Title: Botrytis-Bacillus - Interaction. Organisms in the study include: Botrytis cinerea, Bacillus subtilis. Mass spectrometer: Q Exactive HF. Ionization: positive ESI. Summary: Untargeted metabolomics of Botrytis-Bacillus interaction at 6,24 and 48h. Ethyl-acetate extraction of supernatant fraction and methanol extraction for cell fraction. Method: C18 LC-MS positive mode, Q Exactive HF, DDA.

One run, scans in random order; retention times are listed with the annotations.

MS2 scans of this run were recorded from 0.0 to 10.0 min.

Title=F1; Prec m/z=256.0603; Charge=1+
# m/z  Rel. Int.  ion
166.065  7  C12H8N+
167.074  5
168.081  77  C12H10N+
181.051  5
182.097  14
194.060  100  C13H8NO+
210.055  7  C13H8NO2+
210.091  6
212.070  28  C13H10NO2+
224.243  7
225.042  4
228.103  9
238.050  44  C14H8NO3+
256.060  36  C14H10NO4+ precursor
Result: Ion C14H10NO4+, likely [M+H]+ of C14H9NO4; structure open. Likely class: Indoles and derivatives. Estimated probability 0.96. Retention 3.9 min.
Structure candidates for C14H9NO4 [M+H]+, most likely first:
  9H-carbazole-3,6-dicarboxylic acid, O=C(O)c1ccc2[nH]c3ccc(C(=O)O)cc3c2c1: 45%
  9H-carbazole-2,3-dicarboxylic acid, O=C(O)c1cc2[nH]c3ccccc3c2cc1C(=O)O: 11%
  9H-carbazole-1,8-dicarboxylic acid, O=C(O)c1cccc2c1[nH]c1c(C(=O)O)cccc12: 10%
  9H-carbazole-2,7-dicarboxylic acid, O=C(O)c1ccc2c(c1)[nH]c1cc(C(=O)O)ccc12: 7%
  other: 27%

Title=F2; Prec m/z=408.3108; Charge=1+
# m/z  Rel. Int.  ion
85.102  5  C6H13+
86.097  100  C5H12N+
111.022  5
112.953  5
132.102  26  C6H14NO2+
224.245  13
303.335  6
362.306  5  C23H40NO2+
Result: Ion C24H42NO4+, likely [M+H]+ of C24H41NO4; structure open. Likely class: Carboxylic acids and derivatives. Estimated probability 0.79. Retention 4.4 min.

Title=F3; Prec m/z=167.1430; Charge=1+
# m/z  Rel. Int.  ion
55.055  22  C4H7+
56.965  7
57.034  6  C3H5O+
67.055  32  C5H7+
69.071  90  C5H9+
71.050  16  C4H7O+
79.055  15  C6H7+
81.070  50  C6H9+
83.050  7  C5H7O+
83.086  93  C6H11+
85.065  9  C5H9O+
93.070  35  C7H9+
95.086  13  C7H11+
97.065  14  C6H9O+
97.102  7  C7H13+
107.086  35  C8H11+
109.101  11  C8H13+
111.081  25  C7H11O+
121.102  16  C9H13+
149.024  7
149.133  100  C11H17+
167.141  86  C11H19O+ precursor
Result: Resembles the [M+H-2H2O]+ spectrum of 12-Hydroxy lauric acid (O=C(O)CCCCCCCCCCCO, m/z 181.1587); the precursor differs by -CH2. Ion formula C11H19O+. Retention 4.1 min.

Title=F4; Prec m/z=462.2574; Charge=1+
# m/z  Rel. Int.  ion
88.097  3
130.877  2
138.053  9  C5H9NNaO2+
162.895  2
206.115  5  C10H17NNaO2+
218.018  17  C7H5N3NaO4+
218.045  6  C11H8NO4+
219.983  2
251.138  4  C11H20N2NaO3+
252.120  13
303.320  3
319.199  2  C16H28N2NaO3+
365.205  46  C17H30N2NaO5+
462.257  100  C22H37N3NaO6+ precursor
Result: Ion C22H37N3NaO6+, likely [M+Na]+ of C22H37N3O6; structure open. Likely class: Carboxylic acids and derivatives. Estimated probability 0.94. Retention 4.6 min.

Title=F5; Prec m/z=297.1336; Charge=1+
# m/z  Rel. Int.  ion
91.057  5
133.065  100  C9H9O+
224.247  6
266.997  5
283.030  12
Result: Ion C15H21O6+, likely [M+H]+ of C15H20O6; structure open. Likely class: Benzene and substituted derivatives. Estimated probability 0.93. Retention 4.5 min.

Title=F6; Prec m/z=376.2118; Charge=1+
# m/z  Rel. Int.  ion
67.055  5  C5H7+
81.070  8  C6H9+
91.055  5  C7H7+
93.070  10  C7H9+
119.049  7  C8H7O+
123.044  5  C7H7O2+
136.076  100  C8H10NO+
165.055  41  C9H9O3+
182.081  41  C9H12NO3+
224.231  4
224.252  9
305.736  4
330.163  5
330.205  10
Result: Ion C21H30NO5+, likely [M+H]+ of C21H29NO5; structure open. Likely class: Carboxylic acids and derivatives. Estimated probability 0.81. Retention 4.0 min.

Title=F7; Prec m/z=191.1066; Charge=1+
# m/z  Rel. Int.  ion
53.039  3  C4H5+
67.055  3  C5H7+
79.055  33  C6H7+
81.070  4  C6H9+
83.013  3  C4H3O2+
91.055  4  C7H7+
93.070  5  C7H9+
95.050  9  C6H7O+
95.086  7  C7H11+
107.049  42  C7H7O+
109.029  19  C6H5O2+
116.966  5
117.070  11  C9H9+
121.028  3  C7H5O2+
121.065  5  C8H9O+
123.044  3  C7H7O2+
134.037  9  C8H6O2+•
135.044  13  C8H7O2+
139.982  9
167.977  10
173.060  3
191.107  100  C12H15O2+ precursor
Result: Ion formula C12H15O2+; adduct and structure open. Estimated probability 0.99. Retention 4.1 min.

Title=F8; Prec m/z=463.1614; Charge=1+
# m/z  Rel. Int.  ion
222.988  8
263.082  49  C16H11N2O2+
281.091  37
309.087  76  C17H13N2O4+
320.103  100  C18H14N3O3+
348.097  12
Result: Ion C24H23N4O6+, likely [M+H]+ of C24H22N4O6; structure open. Estimated probability 0.93. Retention 4.0 min.
Structure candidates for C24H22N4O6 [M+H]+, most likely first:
  O=C(NCC(=O)N1CCCC1C(=O)O)c1cc2c([nH]c3ccccc32)c(-c2ccc(CO)o2)n1 (in silico): 20%
  other: 80%

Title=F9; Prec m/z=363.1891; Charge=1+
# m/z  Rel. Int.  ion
74.097  17  C4H12N+
85.067  3
120.081  3  C8H10N+
138.052  12  C5H9NNaO2+
218.792  18
220.132  4  C11H19NNaO2+
250.104  15
261.152  3
266.136  25  C12H21NNaO4+
290.139  8  C16H20NO4+
329.685  3
363.189  100  C17H28N2NaO5+ precursor
Result: Ion C17H28N2NaO5+, likely [M+Na]+ of C17H28N2O5; structure open. Likely class: Carboxylic acids and derivatives. Estimated probability 0.96. Retention 4.4 min.

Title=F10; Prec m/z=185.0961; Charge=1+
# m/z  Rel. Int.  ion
57.070  8
58.074  4
68.030  3
72.081  16
73.085  8
85.065  5  C5H9O+
97.102  3
116.972  4
117.980  3
129.070  10  C10H9+
139.111  3
142.078  23  C11H10+•
157.101  45  C12H13+
167.086  11  C13H11+
170.073  4
185.096  100  C13H13O+ precursor
Result: Ion formula C13H13O+; adduct and structure open. Estimated probability 1.00. Retention 3.9 min.

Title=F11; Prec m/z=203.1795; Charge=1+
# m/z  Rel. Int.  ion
67.055  5  C5H7+
69.070  6  C5H9+
81.070  23  C6H9+
90.887  4
91.054  5  C7H7+
93.070  12  C7H9+
95.086  49  C7H11+
105.070  23  C8H9+
107.086  29  C8H11+
109.102  34  C8H13+
119.086  24  C9H11+
121.101  18  C9H13+
123.117  5  C9H15+
124.075  4
133.101  29  C10H13+
135.117  5  C10H15+
147.117  45  C11H15+
161.133  17  C12H17+
175.147  11
203.179  100  C15H23+ precursor
Result: Ion formula C15H23+; adduct and structure open. Estimated probability 1.00. Retention 4.5 min.

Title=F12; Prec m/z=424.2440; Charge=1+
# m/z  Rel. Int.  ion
57.034  5  C3H5O+
70.066  43  C4H8N+
86.097  7  C5H12N+
114.055  6  C5H8NO2+
116.071  55  C5H10NO2+
168.102  100  C9H14NO2+
196.097  27  C10H14NO3+
224.141  12  C13H20O3+•
263.080  9
281.185  11
Result: Ion C21H34N3O6+, likely [M+H]+ of C21H33N3O6; structure open. Estimated probability 0.94. Retention 3.8 min.

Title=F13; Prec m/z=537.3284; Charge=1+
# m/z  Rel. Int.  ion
69.070  5  C5H9+
70.066  13  C4H8N+
72.081  4  C4H10N+
86.097  100  C5H12N+
114.055  13  C5H8NO2+
116.071  47  C5H10NO2+
182.118  69  C10H16NO2+
210.112  27  C11H16NO3+
229.153  14
281.186  40  C15H25N2O3+
309.182  19  C16H25N2O4+
Result: Ion C27H45N4O7+, likely [M+H]+ of C27H44N4O7; structure open. Likely class: Carboxylic acids and derivatives. Estimated probability 0.96. Retention 4.5 min.

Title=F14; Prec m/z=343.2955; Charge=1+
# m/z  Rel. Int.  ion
86.097  8  C5H12N+
95.086  5  C7H11+
122.097  11  C8H12N+
150.091  12  C9H12NO+
217.782  44
240.232  100  C15H30NO+
303.339  7
308.293  5
Result: Ion formula C19H39N2O3+; adduct and structure open. Likely class: Carboxylic acids and derivatives. Estimated probability 1.00. Retention 4.5 min.

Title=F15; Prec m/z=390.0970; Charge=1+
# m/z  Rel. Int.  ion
141.070  50  C11H9+
169.065  20  C12H9O+
197.060  100  C13H9O2+
197.080  4
215.070  14  C13H11O3+
225.054  38  C14H9O3+
372.086  16
390.097  5  C22H16NO6+ precursor
Result: Ion formula C22H16NO6+; adduct and structure open. Estimated probability 0.96. Retention 4.3 min.

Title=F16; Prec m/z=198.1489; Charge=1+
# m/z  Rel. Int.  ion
57.071  41  C4H9+
69.070  9  C5H9+
85.065  25  C5H9O+
86.097  100  C5H12N+
Result: Ion formula C11H20NO2+; adduct and structure open. Likely class: Carboxylic acids and derivatives. Estimated probability 1.00. Retention 4.4 min.

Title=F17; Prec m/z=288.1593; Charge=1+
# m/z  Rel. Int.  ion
129.070  6  C10H9+
174.092  8  C11H12NO+
186.091  47  C12H12NO+
200.107  11  C13H14NO+
218.089  39
242.154  100  C16H20NO+
275.930  4
288.159  6  C17H22NO3+ precursor
Result: Ion C17H22NO3+, likely [M+H]+ of C17H21NO3; structure open. Likely class: Carboxylic acids and derivatives. Estimated probability 0.94. Retention 4.6 min.

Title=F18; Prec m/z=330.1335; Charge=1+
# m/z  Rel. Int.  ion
63.077  5
69.070  37  C5H9+
86.097  39  C5H12N+
91.054  10  C7H7+
117.070  11  C9H9+
132.060  6
143.049  9  C10H7O+
149.966  5
151.888  6
161.060  27  C10H9O2+
164.164  7
173.060  8  C11H9O2+
173.117  11
173.903  6
188.069  7
189.055  17  C11H9O3+
200.071  100  C12H10NO2+
216.065  86  C12H10NO3+
223.799  17
224.812  6
284.063  15
284.128  16  C17H18NO3+
Result: Ion formula C18H20NO5+; adduct and structure open. Estimated probability 1.00. Retention 4.1 min.

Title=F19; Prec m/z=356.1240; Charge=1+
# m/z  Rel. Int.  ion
74.097  5
120.081  5  C8H10N+
181.076  7  C12H9N2+
224.243  10
227.055  6
227.081  100  C13H11N2O2+
255.076  60  C14H11N2O3+
307.311  4
338.113  12
Result: Ion C18H18N3O5+, likely [M+H]+ of C18H17N3O5; structure open. Estimated probability 0.99. Retention 3.9 min.
Structure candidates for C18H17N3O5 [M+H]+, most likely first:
  CC(=O)c1nc(C(=O)NC(C(=O)O)C(C)O)cc2c1[nH]c1ccccc12 (in silico): 21%
  other: 79%

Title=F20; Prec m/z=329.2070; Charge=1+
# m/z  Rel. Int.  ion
57.071  5  C4H9+
72.081  100  C4H10N+
85.065  9  C5H9O+
118.086  31  C5H12NO2+
184.134  15  C10H18NO2+
303.321  5
Result: Ion C16H29N2O5+, likely [M+H]+ of C16H28N2O5; structure open. Likely class: Carboxylic acids and derivatives. Estimated probability 0.97. Retention 4.2 min.
Structure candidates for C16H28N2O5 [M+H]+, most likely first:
  CC(C)CC(=O)C(=O)NC(C(=O)NC(C(=O)O)C(C)C)C(C)C (in silico): 10%
  other: 90%
